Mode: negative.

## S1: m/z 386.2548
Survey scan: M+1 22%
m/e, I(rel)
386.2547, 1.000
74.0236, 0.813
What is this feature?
Tentative composition C20H36NO6-. Class: Carboxylic acids and derivatives. Confidence 0.78. It comes off at 333 s. CE 40.
Peak assignments: m/z 74.0236 C2H4NO2- | m/z 386.2547 C20H36NO6- precursor

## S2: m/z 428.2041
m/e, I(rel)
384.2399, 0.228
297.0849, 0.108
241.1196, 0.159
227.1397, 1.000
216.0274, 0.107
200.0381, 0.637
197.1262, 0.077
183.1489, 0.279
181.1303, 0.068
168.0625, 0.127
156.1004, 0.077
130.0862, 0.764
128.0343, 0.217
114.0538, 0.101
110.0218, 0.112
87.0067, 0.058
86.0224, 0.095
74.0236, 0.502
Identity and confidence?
Ion formula C19H30N3O8-; adduct and structure open. Another ion of the same compound would help confirm this. Confidence 0.96. It comes off at 327 s. CE 40.
Peak assignments: m/z 74.0236 C2H4NO2- | m/z 114.0538 C5H8NO2- | m/z 128.0343 C5H6NO3- | m/z 130.0862 C6H12NO2- | m/z 156.1004 C8H14NO2- | m/z 183.1489 C10H19N2O- | m/z 197.1262 C10H17N2O2- | m/z 200.0381 C4H10NO8- | m/z 216.0274 C11H6NO4- | m/z 227.1397 C11H19N2O3- | m/z 241.1196 C16H17O2- (C3H13N3O6 lost) | m/z 297.0849 C16H13N2O4- (C3H17NO4 lost)

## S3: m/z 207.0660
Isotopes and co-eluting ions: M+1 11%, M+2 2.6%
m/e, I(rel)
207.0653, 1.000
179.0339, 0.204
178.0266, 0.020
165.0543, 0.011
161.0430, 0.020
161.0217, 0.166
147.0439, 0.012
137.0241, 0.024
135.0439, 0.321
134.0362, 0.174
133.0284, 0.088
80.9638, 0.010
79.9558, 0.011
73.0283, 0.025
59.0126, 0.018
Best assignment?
Level 2: Ethyl caffeate | C11H12O4 | [M-H]- | C(=O)(C=Cc1ccc(O)c(O)c1)OCC. (Phenylpropanoids and polyketides > Cinnamic acids and derivatives). It comes off at 327 s. CE 40.
Peak assignments: m/z 133.0284 C8H5O2- (*C=Cc1ccc(O)c(O)c1) | m/z 135.0439 C8H7O2- (*C=Cc1ccc(O)c(O)c1) | m/z 137.0241 C7H5O3- (C4H6O lost) | m/z 161.0217 C9H5O3- (C2H6O lost) | m/z 179.0339 C9H7O4- caffeate | m/z 207.0653 C11H11O4- precursor

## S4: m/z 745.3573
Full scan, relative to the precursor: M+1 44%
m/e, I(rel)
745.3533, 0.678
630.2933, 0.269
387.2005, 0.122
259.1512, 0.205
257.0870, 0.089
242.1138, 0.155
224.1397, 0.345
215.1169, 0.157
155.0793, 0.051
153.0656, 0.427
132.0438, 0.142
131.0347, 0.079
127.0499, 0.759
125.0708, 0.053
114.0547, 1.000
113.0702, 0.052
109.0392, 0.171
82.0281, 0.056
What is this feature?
Unassigned. It comes off at 328 s. CE 40.

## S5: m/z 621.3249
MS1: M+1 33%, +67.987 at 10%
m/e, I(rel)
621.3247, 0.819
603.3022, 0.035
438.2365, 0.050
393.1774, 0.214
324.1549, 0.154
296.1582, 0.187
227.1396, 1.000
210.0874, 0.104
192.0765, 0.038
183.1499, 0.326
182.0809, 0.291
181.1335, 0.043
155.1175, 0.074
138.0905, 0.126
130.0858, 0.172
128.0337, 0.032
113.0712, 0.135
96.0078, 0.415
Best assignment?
Unknown. It comes off at 326 s. CE 40.

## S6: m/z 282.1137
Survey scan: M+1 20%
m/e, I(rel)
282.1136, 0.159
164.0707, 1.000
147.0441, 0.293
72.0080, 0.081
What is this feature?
[M-H]- of C17H17NO3: O=C(Cc1ccccc1)NC(Cc1ccccc1)C(=O)O. Class: Carboxylic acids and derivatives. Confidence 0.91. It comes off at 333 s. CE 40.
Chance of each structure for C17H17NO3 [M-H]-: O=C(Cc1ccccc1)NC(Cc1ccccc1)C(=O)O (91%) | none of these (9%)
Peak assignments: m/z 72.0080 C2H2NO2- | m/z 147.0441 C9H7O2- (*C(Cc1ccccc1)C(=O)O) | m/z 164.0707 C9H10NO2- (*NC(Cc1ccccc1)C(=O)O) | m/z 282.1136 C17H16NO3- precursor

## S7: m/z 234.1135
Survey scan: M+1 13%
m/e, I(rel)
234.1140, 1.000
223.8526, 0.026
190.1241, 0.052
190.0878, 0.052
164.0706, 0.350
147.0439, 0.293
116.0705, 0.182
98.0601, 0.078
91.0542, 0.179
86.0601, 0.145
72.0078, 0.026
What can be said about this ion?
Unassigned. It comes off at 330 s. CE 40.

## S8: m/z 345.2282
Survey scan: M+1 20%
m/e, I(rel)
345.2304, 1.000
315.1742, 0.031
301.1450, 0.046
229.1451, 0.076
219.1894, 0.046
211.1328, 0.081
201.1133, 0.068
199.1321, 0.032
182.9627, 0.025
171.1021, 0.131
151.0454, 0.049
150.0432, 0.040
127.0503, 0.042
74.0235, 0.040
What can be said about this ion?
Not annotated. It comes off at 320 s. CE 40.

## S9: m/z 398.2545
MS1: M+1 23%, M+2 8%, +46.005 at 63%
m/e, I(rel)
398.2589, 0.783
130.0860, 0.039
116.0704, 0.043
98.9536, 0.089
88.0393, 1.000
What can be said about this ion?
Not annotated. It comes off at 330 s. CE 40.

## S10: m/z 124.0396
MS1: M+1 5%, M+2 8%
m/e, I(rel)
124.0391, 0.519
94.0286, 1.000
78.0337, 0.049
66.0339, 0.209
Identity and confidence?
Ion formula C6H6NO2-; adduct and structure open. Class: Organooxygen compounds. Possibly formed in the source. Confidence 1.00. It comes off at 324 s. CE 40.
Peak assignments: m/z 66.0339 C4H4N- (C2H2O2 lost) | m/z 78.0337 C5H4N- (CH2O2 lost) | m/z 94.0286 C5H4NO- (CH2O lost) | m/z 124.0391 C6H6NO2- precursor

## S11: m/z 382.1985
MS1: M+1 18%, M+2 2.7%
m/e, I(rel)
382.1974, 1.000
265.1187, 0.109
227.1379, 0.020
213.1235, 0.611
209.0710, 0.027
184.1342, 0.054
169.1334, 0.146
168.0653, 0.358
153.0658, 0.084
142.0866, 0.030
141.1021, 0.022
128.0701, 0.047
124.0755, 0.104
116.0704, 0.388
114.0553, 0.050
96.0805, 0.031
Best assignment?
Ion formula C18H28N3O6-; adduct and structure open. Confidence 1.00. It comes off at 328 s. CE 40.
Peak assignments: m/z 96.0805 C6H10N- | m/z 114.0553 C5H8NO2- | m/z 116.0704 C5H10NO2- | m/z 124.0755 C7H10NO- | m/z 128.0701 C6H10NO2- | m/z 142.0866 C7H12NO2- | m/z 153.0658 C7H9N2O2- | m/z 168.0653 C8H10NO3- | m/z 169.1334 C9H17N2O- | m/z 184.1342 C10H18NO2- (C8H10N2O4 lost) | m/z 209.0710 C13H9N2O- (C5H19NO5 lost) | m/z 213.1235 C10H17N2O3- (C8H11NO3 lost) | m/z 265.1187 C13H17N2O4- (C5H11NO2 lost) | m/z 382.1974 C18H28N3O6- precursor

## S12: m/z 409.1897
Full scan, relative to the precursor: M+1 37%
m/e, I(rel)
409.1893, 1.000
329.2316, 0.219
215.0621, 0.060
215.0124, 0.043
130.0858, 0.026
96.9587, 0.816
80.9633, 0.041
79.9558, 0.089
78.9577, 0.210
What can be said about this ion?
Ion C18H33O8S-, likely [M-H]- of C18H34O8S; structure open. Confidence 0.97. It comes off at 329 s. CE 40.
Chance of each structure for C18H34O8S [M-H]-: CCCCCC(O)C(C=CC(O)CCCCCCCC(=O)O)OS(=O)(=O)O (in silico) (9%) | CCCCCC(OS(=O)(=O)O)C(O)C=CC(O)CCCCCCCC(=O)O (in silico) (5%) | CCCCCC(O)C=CC(O)C(CCCCCCCC(=O)O)OS(=O)(=O)O (in silico) (5%) | none of these (81%)
Peak assignments: m/z 96.9587 HO4S- | m/z 329.2316 C18H33O5- (SO3 lost) | m/z 409.1893 C18H33O8S- precursor

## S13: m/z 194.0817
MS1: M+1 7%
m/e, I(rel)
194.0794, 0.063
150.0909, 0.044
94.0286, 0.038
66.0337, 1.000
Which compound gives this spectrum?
Tentative composition C10H12NO3-. Confidence 0.80. It comes off at 328 s. CE 40.
Chance of each structure for C10H13NO3 [M-H]-: Formoxazine, CC(C)C1Cn2ccc(O)c2C(=O)O1 (17%) | CC(C)Cn1c(C=O)ccc1C(=O)O (in silico) (7%) | none of these (76%)
Peak assignments: m/z 66.0337 C4H4N- (C6H8O3 lost) | m/z 150.0909 C9H12NO- (CO2 lost) | m/z 194.0794 C10H12NO3- precursor

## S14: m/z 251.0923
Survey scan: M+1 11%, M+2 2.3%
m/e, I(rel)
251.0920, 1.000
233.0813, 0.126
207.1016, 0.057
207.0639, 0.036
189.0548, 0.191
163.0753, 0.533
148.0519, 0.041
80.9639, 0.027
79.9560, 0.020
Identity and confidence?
Ion C13H15O5-, likely [M-H]- of C13H16O5; structure open. Confidence 0.98. It comes off at 330 s. CE 40.
Chance of each structure for C13H16O5 [M-H]-: Dihydrocitrinin, Cc1c(O)c(C(=O)O)c(O)c2c1C(C)C(C)OC2 (14%) | Cc1c(O)cc2c(c1O)C(=O)OC(CC(C)O)C2 (in silico) (5%) | none of these (81%)
Peak assignments: m/z 163.0753 C10H11O2- (C3H4O3 lost) | m/z 189.0548 C11H9O3- (C2H6O2 lost) | m/z 207.0639 C11H11O4- (C2H4O lost) | m/z 207.1016 C12H15O3- (CO2 lost) | m/z 233.0813 C13H13O4- (H2O lost) | m/z 251.0920 C13H15O5- precursor

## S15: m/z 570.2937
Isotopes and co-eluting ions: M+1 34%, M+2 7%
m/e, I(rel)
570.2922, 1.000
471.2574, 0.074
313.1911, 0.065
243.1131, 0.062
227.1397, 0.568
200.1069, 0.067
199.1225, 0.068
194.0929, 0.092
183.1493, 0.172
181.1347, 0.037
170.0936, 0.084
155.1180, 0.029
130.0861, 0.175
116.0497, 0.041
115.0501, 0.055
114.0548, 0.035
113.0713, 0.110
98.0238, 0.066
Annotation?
Ion C29H40N5O7-, likely [M-H]- of C29H41N5O7; structure open. Confidence 0.94. It comes off at 328 s. CE 40.
Peak assignments: m/z 98.0238 C4H4NO2- | m/z 113.0713 C5H9N2O- | m/z 114.0548 C5H8NO2- | m/z 115.0501 C4H7N2O2- | m/z 116.0497 C8H6N- | m/z 130.0861 C6H12NO2- | m/z 155.1180 C8H15N2O- | m/z 183.1493 C10H19N2O- | m/z 199.1225 C13H15N2- | m/z 200.1069 C13H14NO- | m/z 227.1397 C11H19N2O3- | m/z 243.1131 C14H15N2O2- | m/z 471.2574 C25H35N4O5- (C4H5NO2 lost) | m/z 570.2922 C29H40N5O7- precursor

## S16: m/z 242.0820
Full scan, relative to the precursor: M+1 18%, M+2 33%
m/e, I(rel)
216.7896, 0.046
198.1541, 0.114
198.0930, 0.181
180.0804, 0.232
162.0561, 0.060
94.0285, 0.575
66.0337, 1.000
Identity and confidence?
Ion C14H12NO3-, likely [M-H]- of C14H13NO3; structure open. Confidence 0.96. It comes off at 332 s. CE 40.
Peak assignments: m/z 66.0337 C4H4N- (C10H8O3 lost) | m/z 94.0285 C5H4NO- (C9H8O2 lost) | m/z 180.0804 C13H10N- (CH2O3 lost)

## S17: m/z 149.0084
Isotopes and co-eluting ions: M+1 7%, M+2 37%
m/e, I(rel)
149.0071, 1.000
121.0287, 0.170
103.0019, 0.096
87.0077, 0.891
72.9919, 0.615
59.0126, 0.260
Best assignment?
Ion formula C4H5O6-; adduct and structure open. Class: Organooxygen compounds. Confidence 1.00. It comes off at 318 s. CE 40.
Peak assignments: m/z 59.0126 C2H3O2- (C2H2O4 lost) | m/z 72.9919 C2HO3- (C2H4O3 lost) | m/z 87.0077 C3H3O3- (CH2O3 lost) | m/z 103.0019 C3H3O4- (CH2O2 lost) | m/z 149.0071 C4H5O6- precursor

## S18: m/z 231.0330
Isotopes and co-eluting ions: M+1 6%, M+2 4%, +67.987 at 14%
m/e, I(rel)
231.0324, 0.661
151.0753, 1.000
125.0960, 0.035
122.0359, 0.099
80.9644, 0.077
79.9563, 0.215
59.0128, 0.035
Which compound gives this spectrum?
Ion C9H11O5S-, likely [M-H]- of C9H12O5S; structure open. Class: Organic sulfuric acids and derivatives. Confidence 0.98. It comes off at 326 s. CE 40.
Peak assignments: m/z 80.9644 HO3S- (C9H10O2 lost) | m/z 151.0753 C9H11O2- (SO3 lost) | m/z 231.0324 C9H11O5S- precursor

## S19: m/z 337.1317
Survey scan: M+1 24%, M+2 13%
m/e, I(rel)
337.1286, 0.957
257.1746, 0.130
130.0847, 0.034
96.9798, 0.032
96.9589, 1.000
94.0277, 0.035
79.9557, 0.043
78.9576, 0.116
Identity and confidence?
Ion C14H25O7S-, likely [M-H]- of C14H26O7S; structure open. Confidence 0.97. It comes off at 329 s. CE 40.
Peak assignments: m/z 96.9589 HO4S- | m/z 257.1746 C14H25O4- (SO3 lost) | m/z 337.1286 C14H25O7S- precursor

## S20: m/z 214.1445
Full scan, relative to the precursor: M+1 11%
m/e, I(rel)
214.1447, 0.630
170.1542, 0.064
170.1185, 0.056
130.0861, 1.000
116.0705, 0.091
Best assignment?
Ion C11H20NO3-, likely [M-H]- of C11H21NO3; structure open. Class: Carboxylic acids and derivatives. Confidence 0.98. It comes off at 333 s. CE 40.
Chance of each structure for C11H21NO3 [M-H]-: 4-methyl-2-(pentanoylamino)pentanoic acid, CCCCC(=O)NC(CC(C)C)C(=O)O (in silico) (7%) | Val-C6:0, CCCCCC(=O)NC(C(=O)O)C(C)C (4%) | none of these (89%)
Peak assignments: m/z 116.0705 C5H10NO2- (C6H10O lost) | m/z 130.0861 C6H12NO2- (C5H8O lost) | m/z 170.1185 C9H16NO2- (C2H4O lost) | m/z 170.1542 C10H20NO- (CO2 lost) | m/z 214.1447 C11H20NO3- precursor

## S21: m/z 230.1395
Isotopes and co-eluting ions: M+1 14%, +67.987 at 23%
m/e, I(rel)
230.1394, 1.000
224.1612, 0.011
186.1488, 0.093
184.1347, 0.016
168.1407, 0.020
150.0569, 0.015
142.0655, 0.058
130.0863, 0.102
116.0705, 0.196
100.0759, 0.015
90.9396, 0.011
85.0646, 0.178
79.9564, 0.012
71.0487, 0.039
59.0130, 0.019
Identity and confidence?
Ion formula C11H20NO4-; adduct and structure open. Class: Carboxylic acids and derivatives. Confidence 1.00. It comes off at 330 s. CE 40.
Peak assignments: m/z 59.0130 C2H3O2- (C9H17NO2 lost) | m/z 71.0487 C4H7O- (C7H13NO3 lost) | m/z 85.0646 C5H9O- (C6H11NO3 lost) | m/z 100.0759 C5H10NO- (C6H10O3 lost) | m/z 116.0705 C5H10NO2- (C6H10O2 lost) | m/z 130.0863 C6H12NO2- (C5H8O2 lost) | m/z 142.0655 C10H8N- (CH12O4 lost) | m/z 186.1488 C10H20NO2- (CO2 lost) | m/z 230.1394 C11H20NO4- precursor

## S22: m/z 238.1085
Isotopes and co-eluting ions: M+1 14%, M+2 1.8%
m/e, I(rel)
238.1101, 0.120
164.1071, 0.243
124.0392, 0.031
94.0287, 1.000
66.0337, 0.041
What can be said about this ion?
Ion C12H16NO4-, likely [M-H]- of C12H17NO4; structure open. Confidence 0.99. It comes off at 322 s. CE 40.
Chance of each structure for C12H17NO4 [M-H]-: 1-(5-carboxypentyl)pyrraline, O=Cc1ccc(CO)n1CCCCCC(=O)O (17%) | 2-[2-formyl-5-(hydroxymethyl)pyrrol-1-yl]hexanoic acid, CCCCC(C(=O)O)n1c(C=O)ccc1CO (6%) | CC(C)CC(C(=O)O)n1c(C=O)ccc1CO (in silico) (5%) | none of these (72%)
Peak assignments: m/z 66.0337 C4H4N- (C8H12O4 lost) | m/z 94.0287 C5H4NO- (C7H12O3 lost) | m/z 164.1071 C10H14NO- (C2H2O3 lost)

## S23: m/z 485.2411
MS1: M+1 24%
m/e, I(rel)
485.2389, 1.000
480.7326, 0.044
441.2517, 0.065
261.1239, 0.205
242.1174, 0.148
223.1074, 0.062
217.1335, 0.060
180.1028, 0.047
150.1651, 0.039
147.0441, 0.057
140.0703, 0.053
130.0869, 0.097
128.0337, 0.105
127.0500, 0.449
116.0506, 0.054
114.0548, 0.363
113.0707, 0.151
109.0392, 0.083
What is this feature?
Ion formula C25H33N4O6-; adduct and structure open. Possibly formed in the source. Confidence 0.98. It comes off at 325 s. CE 40.
Peak assignments: m/z 109.0392 C5H5N2O- | m/z 113.0707 C5H9N2O- | m/z 114.0548 C5H8NO2- | m/z 116.0506 C8H6N- | m/z 127.0500 C5H7N2O2- | m/z 128.0337 C5H6NO3- | m/z 130.0869 C6H12NO2- | m/z 140.0703 C7H10NO2- | m/z 147.0441 C9H7O2- | m/z 180.1028 C10H14NO2- | m/z 217.1335 C13H17N2O- | m/z 223.1074 C11H15N2O3- | m/z 242.1174 C15H16NO2- | m/z 261.1239 C14H17N2O3- | m/z 485.2389 C25H33N4O6- precursor

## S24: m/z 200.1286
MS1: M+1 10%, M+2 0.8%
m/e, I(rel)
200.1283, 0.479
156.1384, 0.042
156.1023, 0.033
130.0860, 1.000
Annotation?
Ion C10H18NO3-, likely [M-H]- of C10H19NO3; structure open. Class: Carboxylic acids and derivatives. Confidence 0.96. It comes off at 320 s. CE 40.
Chance of each structure for C10H19NO3 [M-H]-: C4:0 N-Acyl Leucine, CCCC(=O)NC(CC(C)C)C(=O)O (19%) | N-butyryl-isoleucine, CCCC(=O)NC(C(=O)O)C(C)CC (4%) | none of these (77%)
Peak assignments: m/z 130.0860 C6H12NO2- (C4H6O lost) | m/z 156.1384 C9H18NO- (CO2 lost) | m/z 200.1283 C10H18NO3- precursor

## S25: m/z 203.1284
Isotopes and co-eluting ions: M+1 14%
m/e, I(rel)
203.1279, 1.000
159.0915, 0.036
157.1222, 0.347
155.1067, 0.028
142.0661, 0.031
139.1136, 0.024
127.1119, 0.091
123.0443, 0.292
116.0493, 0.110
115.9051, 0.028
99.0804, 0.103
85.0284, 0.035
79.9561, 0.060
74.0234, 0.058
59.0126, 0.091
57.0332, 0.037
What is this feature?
Ion formula C10H19O4-; adduct and structure open. Confidence 0.94. It comes off at 327 s. CE 40.
Peak assignments: m/z 57.0332 C3H5O- (C7H14O3 lost) | m/z 59.0126 C2H3O2- (C8H16O2 lost) | m/z 85.0284 C4H5O2- (C6H14O2 lost) | m/z 99.0804 C6H11O- (C4H8O3 lost) | m/z 123.0443 C7H7O2- (C3H12O2 lost) | m/z 127.1119 C8H15O- (C2H4O3 lost) | m/z 155.1067 C9H15O2- (CH4O2 lost) | m/z 157.1222 C9H17O2- (CH2O2 lost) | m/z 203.1279 C10H19O4- precursor

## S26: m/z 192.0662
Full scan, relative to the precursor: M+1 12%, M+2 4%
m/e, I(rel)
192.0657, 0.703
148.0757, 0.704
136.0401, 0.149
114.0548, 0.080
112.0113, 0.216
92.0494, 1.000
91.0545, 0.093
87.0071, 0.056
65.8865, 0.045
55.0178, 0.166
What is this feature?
Ion C10H10NO3-, likely [M-H]- of C10H11NO3; structure open. Confidence 0.89. It comes off at 324 s. CE 40.
Chance of each structure for C10H11NO3 [M-H]-: CCC(=O)Nc1ccccc1C(=O)O (30%) | 4-(propanoylamino)benzoic acid, CCC(=O)Nc1ccc(C(=O)O)cc1 (9%) | none of these (61%)
Peak assignments: m/z 55.0178 C3H3O- (C7H7NO2 lost) | m/z 87.0071 C3H3O3- (C7H7N lost) | m/z 91.0545 C7H7- (C3H3NO3 lost) | m/z 92.0494 C6H6N- (C4H4O3 lost) | m/z 136.0401 C7H6NO2- (C3H4O lost) | m/z 148.0757 C9H10NO- (CO2 lost) | m/z 192.0657 C10H10NO3- precursor

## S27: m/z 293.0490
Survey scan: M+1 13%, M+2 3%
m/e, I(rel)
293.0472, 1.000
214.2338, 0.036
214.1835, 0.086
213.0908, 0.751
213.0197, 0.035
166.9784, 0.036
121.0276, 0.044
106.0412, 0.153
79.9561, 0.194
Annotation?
Best formula C14H14O5S as [M-H]-; not identified further. It comes off at 326 s. CE 40.
Peak assignments: m/z 121.0276 C7H5O2- (C7H8O3S lost) | m/z 213.0197 C9H9O4S- (C5H4O lost) | m/z 213.0908 C14H13O2- (SO3 lost) | m/z 293.0472 C14H13O5S- precursor

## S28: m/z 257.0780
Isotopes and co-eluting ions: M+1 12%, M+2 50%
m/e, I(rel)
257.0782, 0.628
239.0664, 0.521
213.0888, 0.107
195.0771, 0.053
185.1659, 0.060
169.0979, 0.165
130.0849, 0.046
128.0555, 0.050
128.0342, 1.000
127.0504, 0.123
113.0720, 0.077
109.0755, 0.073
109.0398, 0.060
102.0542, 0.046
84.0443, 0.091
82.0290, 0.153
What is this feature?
Unassigned. It comes off at 321 s. CE 40.

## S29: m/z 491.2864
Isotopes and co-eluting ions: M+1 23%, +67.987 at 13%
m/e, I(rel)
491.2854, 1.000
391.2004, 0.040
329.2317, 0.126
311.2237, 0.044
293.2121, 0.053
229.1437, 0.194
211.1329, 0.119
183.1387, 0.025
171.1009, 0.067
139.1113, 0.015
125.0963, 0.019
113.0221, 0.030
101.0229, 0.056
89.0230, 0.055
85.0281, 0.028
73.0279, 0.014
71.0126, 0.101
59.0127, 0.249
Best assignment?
Ion C24H43O10-, likely [M-H]- of C24H44O10; structure open. Class: Fatty Acyls. Confidence 0.98. It comes off at 331 s. CE 40.
Chance of each structure for C24H44O10 [M-H]-: CCCCCC(O)C(C=CC(O)CCCCCCCC(=O)O)OC1OC(CO)C(O)C(O)C1O (in silico) (11%) | none of these (89%)
Peak assignments: m/z 59.0127 C2H3O2- | m/z 71.0126 C3H3O2- | m/z 73.0279 C3H5O2- | m/z 85.0281 C4H5O2- | m/z 89.0230 C3H5O3- | m/z 101.0229 C4H5O3- | m/z 113.0221 C5H5O3- | m/z 125.0963 C8H13O- | m/z 139.1113 C9H15O- | m/z 171.1009 C9H15O3- | m/z 183.1387 C11H19O2- | m/z 211.1329 C12H19O3- | m/z 229.1437 C12H21O4- | m/z 293.2121 C18H29O3- (C6H14O7 lost) | m/z 329.2317 C18H33O5- (C6H10O5 lost) | m/z 491.2854 C24H43O10- precursor
